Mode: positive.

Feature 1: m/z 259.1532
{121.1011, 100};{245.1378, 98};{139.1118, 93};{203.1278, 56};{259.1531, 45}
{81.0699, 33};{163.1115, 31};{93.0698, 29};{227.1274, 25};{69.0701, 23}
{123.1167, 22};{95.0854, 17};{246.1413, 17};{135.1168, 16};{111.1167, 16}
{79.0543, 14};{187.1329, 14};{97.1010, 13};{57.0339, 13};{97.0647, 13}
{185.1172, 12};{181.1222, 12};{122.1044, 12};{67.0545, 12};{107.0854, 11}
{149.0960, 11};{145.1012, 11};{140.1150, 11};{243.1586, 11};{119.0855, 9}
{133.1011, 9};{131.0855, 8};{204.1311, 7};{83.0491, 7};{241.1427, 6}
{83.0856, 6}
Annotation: Likely formula C13H22O5 ([M+H]+, ion C13H23O5+). Confidence 0.92. tR 2.9 min.
Peak assignments: 57.0339 C3H5O+; 67.0545 C5H7+; 69.0701 C5H9+; 79.0543 C6H7+; 81.0699 C6H9+; 83.0491 C5H7O+; 83.0856 C6H11+; 93.0698 C7H9+; 95.0854 C7H11+; 97.0647 C6H9O+; 97.1010 C7H13+; 107.0854 C8H11+; 111.1167 C8H15+; 119.0855 C9H11+; 123.1167 C9H15+; 131.0855 C10H11+; 133.1011 C10H13+; 135.1168 C10H15+; 139.1118 C9H15O+; 145.1012 C11H13+; 163.1115 C11H15O+; 181.1222 C11H17O2+; 185.1172 C10H17O3+; 187.1329 C10H19O3+; 203.1278 C10H19O4+; 227.1274 C12H19O4+; 241.1427 C13H21O4+; 245.1378 C12H21O5+; 259.1531 C13H23O5+ (precursor)

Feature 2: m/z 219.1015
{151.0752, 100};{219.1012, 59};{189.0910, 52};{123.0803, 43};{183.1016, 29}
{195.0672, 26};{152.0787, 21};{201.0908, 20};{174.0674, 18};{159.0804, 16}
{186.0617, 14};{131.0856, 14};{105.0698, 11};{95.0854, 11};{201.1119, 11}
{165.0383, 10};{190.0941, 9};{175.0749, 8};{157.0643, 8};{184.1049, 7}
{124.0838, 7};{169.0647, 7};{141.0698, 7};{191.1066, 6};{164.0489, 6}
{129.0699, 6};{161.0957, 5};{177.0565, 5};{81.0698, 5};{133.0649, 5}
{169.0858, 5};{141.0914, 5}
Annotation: Ion formula C13H15O3+; adduct and structure open. Confidence 1.00. tR 2.7 min.
Peak assignments: 81.0698 C6H9+; 95.0854 C7H11+; 105.0698 C8H9+; 129.0699 C10H9+; 131.0856 C10H11+; 133.0649 C9H9O+; 141.0698 C11H9+; 151.0752 C9H11O2+; 157.0643 C11H9O+; 159.0804 C11H11O+; 161.0957 C11H13O+; 169.0647 C12H9O+; 169.0858 C9H13O3+; 175.0749 C11H11O2+; 189.0910 C12H13O2+; 191.1066 C12H15O2+; 201.0908 C13H13O2+; 219.1012 C13H15O3+ (precursor)

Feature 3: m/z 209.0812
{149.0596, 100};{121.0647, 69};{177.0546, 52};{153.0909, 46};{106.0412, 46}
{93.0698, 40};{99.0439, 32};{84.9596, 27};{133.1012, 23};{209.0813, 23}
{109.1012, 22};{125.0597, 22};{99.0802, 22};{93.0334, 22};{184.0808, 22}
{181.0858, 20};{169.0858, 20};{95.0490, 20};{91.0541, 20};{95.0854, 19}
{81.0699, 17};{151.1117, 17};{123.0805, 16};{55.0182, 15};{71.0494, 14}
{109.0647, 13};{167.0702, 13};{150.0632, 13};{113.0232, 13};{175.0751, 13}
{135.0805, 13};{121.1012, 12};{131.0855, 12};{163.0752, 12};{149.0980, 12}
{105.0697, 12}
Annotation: Ion formula C11H13O4+; adduct and structure open. Confidence 1.00. tR 3.0 min.
Peak assignments: 55.0182 C3H3O+; 71.0494 C4H7O+; 81.0699 C6H9+; 91.0541 C7H7+; 93.0334 C6H5O+; 93.0698 C7H9+; 95.0490 C6H7O+; 95.0854 C7H11+; 99.0439 C5H7O2+; 105.0697 C8H9+; 109.0647 C7H9O+; 109.1012 C8H13+; 113.0232 C5H5O3+; 121.0647 C8H9O+; 125.0597 C7H9O2+; 131.0855 C10H11+; 135.0805 C9H11O+; 149.0596 C9H9O2+; 153.0909 C9H13O2+; 163.0752 C10H11O2+; 167.0702 C9H11O3+; 177.0546 C10H9O3+; 181.0858 C10H13O3+; 209.0813 C11H13O4+ (precursor)

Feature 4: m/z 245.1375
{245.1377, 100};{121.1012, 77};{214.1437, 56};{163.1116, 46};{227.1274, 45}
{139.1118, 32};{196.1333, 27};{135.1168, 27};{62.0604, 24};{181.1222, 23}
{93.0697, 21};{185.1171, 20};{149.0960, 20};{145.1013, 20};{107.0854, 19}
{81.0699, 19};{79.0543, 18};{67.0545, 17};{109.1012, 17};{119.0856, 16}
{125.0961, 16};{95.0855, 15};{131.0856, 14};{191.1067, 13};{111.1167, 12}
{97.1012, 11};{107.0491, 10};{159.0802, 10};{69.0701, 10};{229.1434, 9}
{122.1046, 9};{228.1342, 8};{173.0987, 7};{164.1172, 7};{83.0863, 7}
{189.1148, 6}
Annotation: Likely formula C12H20O5 ([M+H]+, ion C12H21O5+). Confidence 0.90. tR 2.7 min.
Peak assignments: 67.0545 C5H7+; 69.0701 C5H9+; 79.0543 C6H7+; 81.0699 C6H9+; 83.0863 C6H11+; 93.0697 C7H9+; 95.0855 C7H11+; 97.1012 C7H13+; 107.0491 C7H7O+; 107.0854 C8H11+; 109.1012 C8H13+; 111.1167 C8H15+; 119.0856 C9H11+; 131.0856 C10H11+; 135.1168 C10H15+; 139.1118 C9H15O+; 145.1013 C11H13+; 159.0802 C11H11O+; 163.1116 C11H15O+; 181.1222 C11H17O2+; 185.1171 C10H17O3+; 191.1067 C12H15O2+; 227.1274 C12H19O4+; 245.1377 C12H21O5+ (precursor)
Chance of each structure for C12H20O5 [M+H]+: Pandangolide 1a, CC1CCCCCC(O)C(=O)C(O)CC(=O)O1 9%; 6-[5-(carboxymethyl)oxolan-2-yl]hexanoic acid, O=C(O)CCCCCC1CCC(CC(=O)O)O1 5%; O=C(O)CCCCCCCC1OC(=O)CC1O 3%; none of these 83%

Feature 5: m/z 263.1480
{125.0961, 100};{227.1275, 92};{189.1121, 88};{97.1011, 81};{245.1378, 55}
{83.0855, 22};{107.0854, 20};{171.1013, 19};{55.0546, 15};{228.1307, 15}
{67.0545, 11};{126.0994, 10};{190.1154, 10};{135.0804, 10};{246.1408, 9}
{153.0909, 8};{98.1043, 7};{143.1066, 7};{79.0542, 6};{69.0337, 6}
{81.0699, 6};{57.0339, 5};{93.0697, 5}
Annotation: Level 3: C12H22O6 | [M+H]+ | MG 9:1;O2 or isomer. The places of the oxygens and of any double bond are not determined. (monoacylglycerol). tR 2.5 min.
Peak assignments: 55.0546 C4H7+; 57.0339 C3H5O+; 67.0545 C5H7+; 69.0337 C4H5O+; 79.0542 C6H7+; 81.0699 C6H9+; 83.0855 C6H11+; 93.0697 C7H9+; 97.1011 C7H13+; 107.0854 C8H11+; 135.0804 C9H11O+; 143.1066 C8H15O2+; 153.0909 C9H13O2+; 171.1013 C9H15O3+; 189.1121 C9H17O4+; 227.1275 C12H19O4+; 245.1378 C12H21O5+

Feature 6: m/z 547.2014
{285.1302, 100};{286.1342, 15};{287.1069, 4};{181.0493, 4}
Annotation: No confident match or formula. tR 2.5 min.

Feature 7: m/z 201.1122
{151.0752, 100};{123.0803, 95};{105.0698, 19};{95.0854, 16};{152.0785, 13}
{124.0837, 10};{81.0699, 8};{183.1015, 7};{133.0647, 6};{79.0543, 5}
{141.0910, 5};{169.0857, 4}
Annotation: Likely formula C10H16O4 ([M+H]+, ion C10H17O4+). Confidence 0.93. tR 2.8 min.
Peak assignments: 79.0543 C6H7+; 81.0699 C6H9+; 95.0854 C7H11+; 105.0698 C8H9+; 133.0647 C9H9O+; 141.0910 C8H13O2+; 151.0752 C9H11O2+; 169.0857 C9H13O3+; 183.1015 C10H15O3+
Chance of each structure for C10H16O4 [M+H]+: COC(=O)C1C(CC=O)CC(O)C1C 13%; COC(=O)C1CC2CCC1C(O)C2O 5%; 2-(4-methoxycarbonylcyclohexyl)acetic acid, COC(=O)C1CCC(CC(=O)O)CC1 4%; methyl 5-(5-oxooxolan-2-yl)pentanoate, COC(=O)CCCCC1CCC(=O)O1 3%; none of these 75%

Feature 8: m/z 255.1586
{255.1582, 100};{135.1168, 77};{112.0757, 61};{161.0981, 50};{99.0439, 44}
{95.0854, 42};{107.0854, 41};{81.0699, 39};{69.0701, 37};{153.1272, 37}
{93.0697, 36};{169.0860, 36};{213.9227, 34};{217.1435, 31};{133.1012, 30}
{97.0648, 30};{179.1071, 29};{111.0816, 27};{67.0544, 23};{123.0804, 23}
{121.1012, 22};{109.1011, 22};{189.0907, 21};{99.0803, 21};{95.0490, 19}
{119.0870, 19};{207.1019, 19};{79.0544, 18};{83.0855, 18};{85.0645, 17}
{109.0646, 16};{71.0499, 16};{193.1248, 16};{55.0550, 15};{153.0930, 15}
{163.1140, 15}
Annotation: Ion formula C14H23O4+; adduct and structure open. Confidence 0.98. tR 3.3 min.
Peak assignments: 55.0550 C4H7+; 67.0544 C5H7+; 69.0701 C5H9+; 71.0499 C4H7O+; 79.0544 C6H7+; 81.0699 C6H9+; 83.0855 C6H11+; 85.0645 C5H9O+; 93.0697 C7H9+; 95.0490 C6H7O+; 95.0854 C7H11+; 97.0648 C6H9O+; 99.0439 C5H7O2+; 99.0803 C6H11O+; 107.0854 C8H11+; 109.0646 C7H9O+; 109.1011 C8H13+; 111.0816 C7H11O+; 133.1012 C10H13+; 135.1168 C10H15+; 153.1272 C10H17O+; 169.0860 C9H13O3+; 179.1071 C11H15O2+; 189.0907 C12H13O2+; 207.1019 C12H15O3+; 217.1435 C11H21O4+; 255.1582 C14H23O4+ (precursor)

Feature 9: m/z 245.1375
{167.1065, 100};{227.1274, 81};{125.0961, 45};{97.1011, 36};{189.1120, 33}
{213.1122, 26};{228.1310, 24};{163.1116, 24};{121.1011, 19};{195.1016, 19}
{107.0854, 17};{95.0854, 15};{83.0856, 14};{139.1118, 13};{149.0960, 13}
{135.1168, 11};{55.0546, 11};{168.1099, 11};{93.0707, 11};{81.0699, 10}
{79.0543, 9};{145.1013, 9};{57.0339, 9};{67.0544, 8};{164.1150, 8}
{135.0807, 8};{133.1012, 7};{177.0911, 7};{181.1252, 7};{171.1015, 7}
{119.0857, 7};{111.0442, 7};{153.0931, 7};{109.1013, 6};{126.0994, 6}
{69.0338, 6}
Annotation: Ion formula C12H21O5+; adduct and structure open. Confidence 0.96. tR 3.2 min.
Peak assignments: 55.0546 C4H7+; 57.0339 C3H5O+; 67.0544 C5H7+; 69.0338 C4H5O+; 79.0543 C6H7+; 81.0699 C6H9+; 83.0856 C6H11+; 93.0707 C7H9+; 95.0854 C7H11+; 97.1011 C7H13+; 107.0854 C8H11+; 109.1013 C8H13+; 111.0442 C6H7O2+; 119.0857 C9H11+; 133.1012 C10H13+; 135.0807 C9H11O+; 135.1168 C10H15+; 139.1118 C9H15O+; 145.1013 C11H13+; 163.1116 C11H15O+; 167.1065 C10H15O2+; 171.1015 C9H15O3+; 177.0911 C11H13O2+; 189.1120 C9H17O4+; 195.1016 C11H15O3+; 213.1122 C11H17O4+; 227.1274 C12H19O4+

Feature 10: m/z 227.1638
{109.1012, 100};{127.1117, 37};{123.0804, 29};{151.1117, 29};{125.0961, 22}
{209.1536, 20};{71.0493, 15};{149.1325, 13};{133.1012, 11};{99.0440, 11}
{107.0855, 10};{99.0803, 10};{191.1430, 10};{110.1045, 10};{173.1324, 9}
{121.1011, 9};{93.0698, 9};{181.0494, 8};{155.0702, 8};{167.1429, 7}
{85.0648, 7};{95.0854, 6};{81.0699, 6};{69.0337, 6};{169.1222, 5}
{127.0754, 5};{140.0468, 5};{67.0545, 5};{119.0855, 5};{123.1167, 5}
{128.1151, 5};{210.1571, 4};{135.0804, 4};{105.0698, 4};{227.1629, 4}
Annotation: Likely formula C13H22O3 ([M+H]+, ion C13H23O3+). Confidence 0.89. tR 2.5 min.
Peak assignments: 67.0545 C5H7+; 69.0337 C4H5O+; 71.0493 C4H7O+; 81.0699 C6H9+; 85.0648 C5H9O+; 93.0698 C7H9+; 95.0854 C7H11+; 99.0440 C5H7O2+; 99.0803 C6H11O+; 105.0698 C8H9+; 107.0855 C8H11+; 109.1012 C8H13+; 119.0855 C9H11+; 123.1167 C9H15+; 127.0754 C7H11O2+; 127.1117 C8H15O+; 133.1012 C10H13+; 149.1325 C11H17+; 151.1117 C10H15O+; 155.0702 C8H11O3+; 167.1429 C11H19O+; 169.1222 C10H17O2+; 173.1324 C13H17+; 191.1430 C13H19O+; 209.1536 C13H21O2+; 227.1629 C13H23O3+ (precursor)
Chance of each structure for C13H22O3 [M+H]+: 6,6-dimethyl-2,5,10-undecanetrione, CC(=O)CCCC(C)(C)C(=O)CCC(C)=O 19%; none of these 81%

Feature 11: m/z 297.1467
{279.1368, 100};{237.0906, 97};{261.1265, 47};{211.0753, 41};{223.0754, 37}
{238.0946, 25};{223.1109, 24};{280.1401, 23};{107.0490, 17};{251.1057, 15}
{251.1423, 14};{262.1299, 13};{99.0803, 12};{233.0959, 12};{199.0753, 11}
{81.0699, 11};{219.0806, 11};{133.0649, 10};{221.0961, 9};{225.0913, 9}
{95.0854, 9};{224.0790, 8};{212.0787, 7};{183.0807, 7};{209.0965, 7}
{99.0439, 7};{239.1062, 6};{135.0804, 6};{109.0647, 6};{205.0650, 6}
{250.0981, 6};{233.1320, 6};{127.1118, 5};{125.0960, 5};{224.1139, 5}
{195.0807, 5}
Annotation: Ion formula C19H21O3+; adduct and structure open. Confidence 1.00. tR 2.8 min.
Peak assignments: 81.0699 C6H9+; 95.0854 C7H11+; 99.0439 C5H7O2+; 99.0803 C6H11O+; 107.0490 C7H7O+; 109.0647 C7H9O+; 127.1118 C8H15O+; 133.0649 C9H9O+; 135.0804 C9H11O+; 183.0807 C13H11O+; 195.0807 C14H11O+; 199.0753 C13H11O2+; 209.0965 C15H13O+; 211.0753 C14H11O2+; 219.0806 C16H11O+; 221.0961 C16H13O+; 223.0754 C15H11O2+; 223.1109 C16H15O+; 225.0913 C15H13O2+; 233.0959 C17H13O+; 233.1320 C18H17+; 237.0906 C16H13O2+; 239.1062 C16H15O2+; 251.1057 C17H15O2+; 251.1423 C18H19O+; 261.1265 C19H17O+; 279.1368 C19H19O2+

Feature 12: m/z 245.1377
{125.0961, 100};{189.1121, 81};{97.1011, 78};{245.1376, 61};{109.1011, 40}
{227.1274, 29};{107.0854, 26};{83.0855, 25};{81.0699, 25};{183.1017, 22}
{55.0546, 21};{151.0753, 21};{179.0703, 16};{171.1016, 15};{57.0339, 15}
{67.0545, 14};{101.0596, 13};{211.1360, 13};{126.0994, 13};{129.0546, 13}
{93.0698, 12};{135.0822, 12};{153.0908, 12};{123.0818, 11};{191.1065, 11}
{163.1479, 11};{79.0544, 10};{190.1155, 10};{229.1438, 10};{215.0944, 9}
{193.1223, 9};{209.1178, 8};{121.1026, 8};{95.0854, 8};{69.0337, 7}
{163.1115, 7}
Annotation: Ion formula C12H21O5+; adduct and structure open. Confidence 1.00. tR 2.5 min.
Peak assignments: 55.0546 C4H7+; 57.0339 C3H5O+; 67.0545 C5H7+; 69.0337 C4H5O+; 79.0544 C6H7+; 81.0699 C6H9+; 83.0855 C6H11+; 93.0698 C7H9+; 95.0854 C7H11+; 97.1011 C7H13+; 101.0596 C5H9O2+; 107.0854 C8H11+; 109.1011 C8H13+; 129.0546 C6H9O3+; 151.0753 C9H11O2+; 153.0908 C9H13O2+; 163.1115 C11H15O+; 171.1016 C9H15O3+; 179.0703 C10H11O3+; 183.1017 C10H15O3+; 189.1121 C9H17O4+; 191.1065 C12H15O2+; 209.1178 C12H17O3+; 227.1274 C12H19O4+; 245.1376 C12H21O5+ (precursor)

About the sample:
Source: Homo sapiens
Instrument: Q Exactive
Preparation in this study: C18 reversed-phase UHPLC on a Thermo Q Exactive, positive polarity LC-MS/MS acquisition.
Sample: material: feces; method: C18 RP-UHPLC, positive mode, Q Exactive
Project: ONR HumanStudy
Accession: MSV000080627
